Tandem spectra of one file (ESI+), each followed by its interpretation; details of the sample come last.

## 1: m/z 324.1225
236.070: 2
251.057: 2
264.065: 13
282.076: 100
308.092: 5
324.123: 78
Ion formula C19H18NO4+; adduct and structure open. Confidence 0.99. Retention 4.1 min.
Annotated peaks: 264.065: C16H10NO3+ loss of C3H8O; 282.076: C16H12NO4+ loss of C3H6; 308.092: C18H14NO4+ loss of CH4; 324.123: C19H18NO4+ precursor

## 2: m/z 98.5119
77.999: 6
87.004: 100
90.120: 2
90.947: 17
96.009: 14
Unknown. Retention 4.2 min.

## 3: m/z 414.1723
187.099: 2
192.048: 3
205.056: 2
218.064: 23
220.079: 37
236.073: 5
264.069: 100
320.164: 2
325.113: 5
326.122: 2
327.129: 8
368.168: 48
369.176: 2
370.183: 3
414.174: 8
Likely formula C23H27NO4S ([M+H]+, ion C23H28NO4S+). Confidence 0.72. Retention 4.5 min.
Annotated peaks: 218.064: C12H12NOS+; 220.079: C12H14NOS+; 236.073: C12H14NO2S+; 264.069: C13H14NO3S+; 368.168: C22H26NO2S+ loss of CH2O2; 414.174: C23H28NO4S+ precursor

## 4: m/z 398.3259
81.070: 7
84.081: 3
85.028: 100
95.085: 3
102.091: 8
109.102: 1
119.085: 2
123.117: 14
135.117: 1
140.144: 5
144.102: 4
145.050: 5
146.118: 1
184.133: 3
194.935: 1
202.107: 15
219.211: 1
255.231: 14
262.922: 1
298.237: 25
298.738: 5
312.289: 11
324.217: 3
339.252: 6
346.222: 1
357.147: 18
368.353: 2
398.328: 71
CAR 16:1, C23H43NO4, [M+H]+; acylcarnitine by its class-specific fragments. The chain is known only by its carbons and double bonds. Retention 5.0 min.
Annotated peaks: 81.070: C6H9+; 85.028: C4H5O2+; 102.091: C5H12NO+; 123.117: C9H15+; 140.144: C9H18N+; 145.050: C6H9O4+; 202.107: C9H16NO4+; 255.231: C16H31O2+; 298.237: C17H32NO3+; 312.289: C19H38NO2+ loss of C4H6O2; 339.252: C20H35O4+ loss of C3H9N; 398.328: C23H44NO4+ precursor

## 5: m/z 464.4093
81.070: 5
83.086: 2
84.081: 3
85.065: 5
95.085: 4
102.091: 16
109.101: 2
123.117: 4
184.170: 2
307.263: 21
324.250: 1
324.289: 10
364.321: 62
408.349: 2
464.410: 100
Likely formula C29H53NO3 ([M+H]+, ion C29H54NO3+). Class: Fatty Acyls. Confidence 0.80. Retention 5.5 min.
Annotated peaks: 81.070: C6H9+; 84.081: C5H10N+; 85.065: C5H9O+; 95.085: C7H11+; 102.091: C5H12NO+; 123.117: C9H15+; 307.263: C20H35O2+; 324.289: C20H38NO2+; 364.321: C23H42NO2+; 464.410: C29H54NO3+ precursor
Candidates for C29H53NO3 [M+H]+, with the chance of each: CCCCCC=CCC=CCCCCCCCC(=O)OCCN1C(C)(C)CC(O)CC1(C)C (in silico) 0.20; something else 0.80

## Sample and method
Organism: Homo sapiens
Mass spectrometer: Q Exactive
Study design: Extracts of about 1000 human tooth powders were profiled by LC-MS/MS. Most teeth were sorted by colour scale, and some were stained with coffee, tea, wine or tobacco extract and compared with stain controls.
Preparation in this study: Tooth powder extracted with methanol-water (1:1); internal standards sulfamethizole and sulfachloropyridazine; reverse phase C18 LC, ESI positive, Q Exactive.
Clinical group: no disease reported
Extract: methanol-water (1:1)
Method: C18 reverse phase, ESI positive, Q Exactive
Material: tooth powder
Project: phase2 1000 teeth
Repository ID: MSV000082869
